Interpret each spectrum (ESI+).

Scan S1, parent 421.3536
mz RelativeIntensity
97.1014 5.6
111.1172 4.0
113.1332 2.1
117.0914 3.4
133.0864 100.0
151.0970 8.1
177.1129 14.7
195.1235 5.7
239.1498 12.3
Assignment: Assigned ions: 239.1498 C10H23O6+, 151.0970 C6H15O4+. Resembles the [M+H]+ spectrum of Laureth-5 (CCCCCCCCCCCCOCCOCCOCCOCCOCCO, m/z 407.3367); the precursor differs by +CH2. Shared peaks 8, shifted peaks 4. Formula C23H48O6, [M+H]+. The formula is firmer than the structure. tR 8.4 min.

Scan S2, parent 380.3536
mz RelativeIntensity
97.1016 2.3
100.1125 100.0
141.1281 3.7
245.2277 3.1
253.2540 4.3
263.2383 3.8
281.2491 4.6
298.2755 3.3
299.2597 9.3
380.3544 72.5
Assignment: C24H46NO2+; most likely C24H45NO2 as [M+H]+. No structure assigned. (p = 0.83). tR 8.5 min.

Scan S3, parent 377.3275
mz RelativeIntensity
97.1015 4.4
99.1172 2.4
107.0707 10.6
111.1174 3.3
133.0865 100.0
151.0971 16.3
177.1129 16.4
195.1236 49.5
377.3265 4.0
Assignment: Assigned ions: 195.1236 C8H19O5+, 151.0971 C6H15O4+, 107.0707 C4H11O3+, 97.1015 C7H13+. C21H45O5+; most likely C21H44O5 as [M+H]+. No structure assigned. (p = 0.99). tR 8.6 min.
Structure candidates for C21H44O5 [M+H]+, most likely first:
- 2-[2-[2-(2-tridecoxyethoxy)ethoxy]ethoxy]ethanol, CCCCCCCCCCCCCOCCOCCOCCOCCO 0.30
- 2-[2-[2-[2-(11-methyldodecoxy)ethoxy]ethoxy]ethoxy]ethanol, CC(C)CCCCCCCCCCOCCOCCOCCOCCO 0.06
- none of these 0.64

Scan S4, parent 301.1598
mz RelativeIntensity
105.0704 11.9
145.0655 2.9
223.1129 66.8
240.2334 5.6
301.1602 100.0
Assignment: Tentative composition C22H21O+. (p = 0.60). tR 8.7 min.

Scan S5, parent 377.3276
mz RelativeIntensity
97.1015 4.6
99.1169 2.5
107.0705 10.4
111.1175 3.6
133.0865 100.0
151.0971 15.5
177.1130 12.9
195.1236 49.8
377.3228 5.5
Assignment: C21H45O5+; most likely C21H44O5 as [M+H]+. No structure assigned. (p = 0.99). tR 8.7 min.
Structure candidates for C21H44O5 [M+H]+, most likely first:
- 2-[2-[2-(2-tridecoxyethoxy)ethoxy]ethoxy]ethanol, CCCCCCCCCCCCCOCCOCCOCCOCCO 0.30
- 2-[2-[2-[2-(11-methyldodecoxy)ethoxy]ethoxy]ethoxy]ethanol, CC(C)CCCCCCCCCCOCCOCCOCCOCCO 0.06
- none of these 0.64

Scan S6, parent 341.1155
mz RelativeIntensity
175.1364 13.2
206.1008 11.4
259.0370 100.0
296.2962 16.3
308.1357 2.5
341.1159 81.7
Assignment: Main product ions: 259.0370 C13H11N2S2+, 206.1008 C12H16NS+. C19H21N2S2+; most likely C19H20N2S2 as [M+H]+. No structure assigned. Likely class: Benzothiazoles. (p = 0.98). tR 9.2 min.
Structure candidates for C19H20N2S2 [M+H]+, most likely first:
- c1ccc2sc(Sc3ccc(NC4CCCCC4)cc3)nc2c1 (in silico) 0.16
- none of these 0.84

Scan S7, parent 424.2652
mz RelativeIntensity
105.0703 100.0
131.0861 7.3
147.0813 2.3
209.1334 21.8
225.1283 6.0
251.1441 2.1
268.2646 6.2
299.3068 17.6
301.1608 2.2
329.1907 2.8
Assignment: Fragment formulas: 209.1334 C16H17+, 105.0703 C8H9+. The ion is C30H34NO+. (p = 1.00). tR 9.3 min.
Structure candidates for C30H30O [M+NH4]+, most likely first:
- 2,4,5-tris(1-phenylethyl)phenol, CC(c1ccccc1)c1cc(C(C)c2ccccc2)c(C(C)c2ccccc2)cc1O 0.22
- 2,3,6-tris(1-phenylethyl)phenol, CC(c1ccccc1)c1ccc(C(C)c2ccccc2)c(C(C)c2ccccc2)c1O 0.14
- 2,4,6-tris(1-phenylethyl)phenol, CC(c1ccccc1)c1cc(C(C)c2ccccc2)c(O)c(C(C)c2ccccc2)c1 0.08
- 2,3,5-tris(1-phenylethyl)phenol, CC(c1ccccc1)c1cc(O)c(C(C)c2ccccc2)c(C(C)c2ccccc2)c1 0.05
- 3,4,5-tris(1-phenylethyl)phenol, CC(c1ccccc1)c1cc(O)cc(C(C)c2ccccc2)c1C(C)c1ccccc1 0.04
- none of these 0.47

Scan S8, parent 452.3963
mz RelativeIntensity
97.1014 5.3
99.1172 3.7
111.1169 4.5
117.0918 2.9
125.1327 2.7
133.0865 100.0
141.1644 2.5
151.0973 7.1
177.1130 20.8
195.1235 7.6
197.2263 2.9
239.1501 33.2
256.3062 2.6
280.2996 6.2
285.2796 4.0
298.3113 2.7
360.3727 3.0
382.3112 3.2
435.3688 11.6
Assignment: C24H54NO6+; most likely C24H50O6 as [M+NH4]+. No structure assigned. Likely class: Organooxygen compounds. (p = 0.92). tR 9.4 min.
Structure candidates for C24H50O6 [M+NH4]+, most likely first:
- CCCCCCCCCCCCCCOCCOCCOCCOCCOCCO 0.54
- none of these 0.46

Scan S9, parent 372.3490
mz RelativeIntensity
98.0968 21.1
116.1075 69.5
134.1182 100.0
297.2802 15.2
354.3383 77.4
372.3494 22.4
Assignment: C22H46NO3+; most likely C22H45NO3 as [M+H]+. No structure assigned. (p = 0.99). tR 9.5 min.
Structure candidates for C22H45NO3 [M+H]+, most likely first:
- N,N-bis(2-hydroxypropyl)hexadecanamide, CCCCCCCCCCCCCCCC(=O)N(CC(C)O)CC(C)O 0.47
- none of these 0.53

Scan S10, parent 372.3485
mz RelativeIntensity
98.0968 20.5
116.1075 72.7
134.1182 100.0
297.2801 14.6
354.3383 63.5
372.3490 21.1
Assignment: C22H46NO3+; most likely C22H45NO3 as [M+H]+. No structure assigned. (p = 0.99). tR 9.6 min.
Structure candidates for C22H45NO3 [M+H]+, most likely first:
- N,N-bis(2-hydroxypropyl)hexadecanamide, CCCCCCCCCCCCCCCC(=O)N(CC(C)O)CC(C)O 0.47
- none of these 0.53

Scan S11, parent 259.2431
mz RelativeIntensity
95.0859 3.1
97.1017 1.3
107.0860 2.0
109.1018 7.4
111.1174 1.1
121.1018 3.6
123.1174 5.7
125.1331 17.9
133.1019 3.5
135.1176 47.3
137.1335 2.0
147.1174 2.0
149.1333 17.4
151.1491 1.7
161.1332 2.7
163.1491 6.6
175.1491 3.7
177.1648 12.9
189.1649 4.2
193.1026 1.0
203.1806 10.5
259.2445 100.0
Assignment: The ion is C19H31+. (p = 1.00). tR 9.8 min.

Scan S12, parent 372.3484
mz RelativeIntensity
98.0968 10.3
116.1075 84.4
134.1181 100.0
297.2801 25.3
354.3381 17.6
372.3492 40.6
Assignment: Fragments: 134.1181 C6H16NO2+, 116.1075 C6H14NO+. C22H46NO3+; most likely C22H45NO3 as [M+H]+. No structure assigned. (p = 0.99). tR 9.8 min.
Structure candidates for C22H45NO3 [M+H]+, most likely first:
- N,N-bis(2-hydroxypropyl)hexadecanamide, CCCCCCCCCCCCCCCC(=O)N(CC(C)O)CC(C)O 0.47
- none of these 0.53

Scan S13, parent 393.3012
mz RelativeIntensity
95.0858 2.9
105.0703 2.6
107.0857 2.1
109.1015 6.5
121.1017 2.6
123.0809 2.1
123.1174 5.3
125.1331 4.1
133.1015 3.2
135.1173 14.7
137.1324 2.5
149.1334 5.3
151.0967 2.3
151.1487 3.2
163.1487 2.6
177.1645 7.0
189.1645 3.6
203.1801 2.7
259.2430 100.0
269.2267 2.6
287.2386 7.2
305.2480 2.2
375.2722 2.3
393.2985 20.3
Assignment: Main product ions: 287.2386 C20H31O+, 259.2430 C19H31+, 177.1645 C13H21+, 135.1173 C10H15+, 123.1174 C9H15+, 109.1015 C8H13+. The ion is C24H41O4+. Likely class: Prenol lipids. (p = 1.00). tR 9.8 min.

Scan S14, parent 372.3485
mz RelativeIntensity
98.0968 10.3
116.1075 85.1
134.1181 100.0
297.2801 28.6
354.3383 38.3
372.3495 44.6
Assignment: C22H46NO3+; most likely C22H45NO3 as [M+H]+. No structure assigned. (p = 0.99). tR 10.0 min.
Structure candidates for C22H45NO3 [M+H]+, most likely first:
- N,N-bis(2-hydroxypropyl)hexadecanamide, CCCCCCCCCCCCCCCC(=O)N(CC(C)O)CC(C)O 0.47
- none of these 0.53

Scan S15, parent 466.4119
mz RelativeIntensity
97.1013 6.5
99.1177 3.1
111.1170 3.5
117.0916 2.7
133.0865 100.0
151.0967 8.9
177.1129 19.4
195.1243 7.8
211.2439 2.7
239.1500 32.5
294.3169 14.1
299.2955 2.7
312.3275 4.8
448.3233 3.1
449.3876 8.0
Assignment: C25H56NO6+; most likely C25H52O6 as [M+NH4]+. No structure assigned. (p = 0.97). tR 10.3 min.
Structure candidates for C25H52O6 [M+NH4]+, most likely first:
- CCCCCCCCCCCCCCCOCCOCCOCCOCCOCCO 0.44
- none of these 0.56

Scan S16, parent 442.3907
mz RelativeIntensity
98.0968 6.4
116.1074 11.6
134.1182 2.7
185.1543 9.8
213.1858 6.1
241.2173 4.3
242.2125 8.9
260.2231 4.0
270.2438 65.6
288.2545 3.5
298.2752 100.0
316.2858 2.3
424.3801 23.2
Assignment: Main product ions: 298.2752 C18H36NO2+, 270.2438 C16H32NO2+. C26H52NO4+; most likely C26H51NO4 as [M+H]+. No structure assigned. (p = 0.98). tR 10.8 min.

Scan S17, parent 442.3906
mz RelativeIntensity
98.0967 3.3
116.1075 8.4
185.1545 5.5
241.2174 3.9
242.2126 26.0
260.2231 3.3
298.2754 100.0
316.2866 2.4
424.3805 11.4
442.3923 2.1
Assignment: Main product ions: 424.3805 C26H50NO3+, 298.2754 C18H36NO2+, 242.2126 C14H28NO2+, 185.1545 C11H21O2+, 116.1075 C6H14NO+. The ion is C26H52NO4+. (p = 1.00). tR 11.0 min.

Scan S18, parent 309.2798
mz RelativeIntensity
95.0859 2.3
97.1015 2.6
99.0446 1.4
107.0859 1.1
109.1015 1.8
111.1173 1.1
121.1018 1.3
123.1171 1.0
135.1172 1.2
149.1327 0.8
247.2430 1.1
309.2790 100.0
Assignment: The ion is C20H37O2+. (p = 1.00). tR 11.0 min.

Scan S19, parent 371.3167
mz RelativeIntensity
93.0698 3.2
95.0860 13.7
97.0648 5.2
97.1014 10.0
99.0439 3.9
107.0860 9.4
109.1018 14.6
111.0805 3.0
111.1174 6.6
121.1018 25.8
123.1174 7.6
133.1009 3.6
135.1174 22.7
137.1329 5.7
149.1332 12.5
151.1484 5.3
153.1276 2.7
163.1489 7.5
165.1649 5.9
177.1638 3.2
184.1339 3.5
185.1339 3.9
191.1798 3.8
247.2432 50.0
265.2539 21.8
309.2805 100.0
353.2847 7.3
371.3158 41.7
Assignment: C22H43O4+; most likely C22H42O4 as [M+H]+. No structure assigned. (p = 0.99). tR 11.1 min.
Structure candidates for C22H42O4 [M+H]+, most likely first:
- 2-(2-hydroxyethoxy)ethyl (Z)-octadec-9-enoate, CCCCCCCCC=CCCCCCCCC(=O)OCCOCCO 0.48
- none of these 0.52

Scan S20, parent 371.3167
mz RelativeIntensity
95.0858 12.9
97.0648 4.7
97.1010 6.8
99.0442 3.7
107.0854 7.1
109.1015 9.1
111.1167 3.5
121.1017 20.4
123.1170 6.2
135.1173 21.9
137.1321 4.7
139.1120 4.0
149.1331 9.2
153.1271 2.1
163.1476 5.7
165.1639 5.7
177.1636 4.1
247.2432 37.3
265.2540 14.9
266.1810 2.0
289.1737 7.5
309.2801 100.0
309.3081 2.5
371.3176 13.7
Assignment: C22H43O4+; most likely C22H42O4 as [M+H]+. No structure assigned. Likely class: Fatty Acyls. (p = 0.99). tR 11.3 min.
Structure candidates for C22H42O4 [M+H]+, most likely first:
- 2-(2-hydroxyethoxy)ethyl (Z)-octadec-9-enoate, CCCCCCCCC=CCCCCCCCC(=O)OCCOCCO 0.48
- none of these 0.52

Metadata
Organism or sample type: Homo sapiens
Instrument: LTQ Orbitrap Velos
Preparation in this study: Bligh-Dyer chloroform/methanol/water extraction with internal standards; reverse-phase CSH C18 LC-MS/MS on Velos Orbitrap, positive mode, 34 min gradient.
Run details: time: 24 h; strain: HEK293T-ACE2; treatment: SARS-CoV-2 infection (USA-WA1/2020); material: cells
Study: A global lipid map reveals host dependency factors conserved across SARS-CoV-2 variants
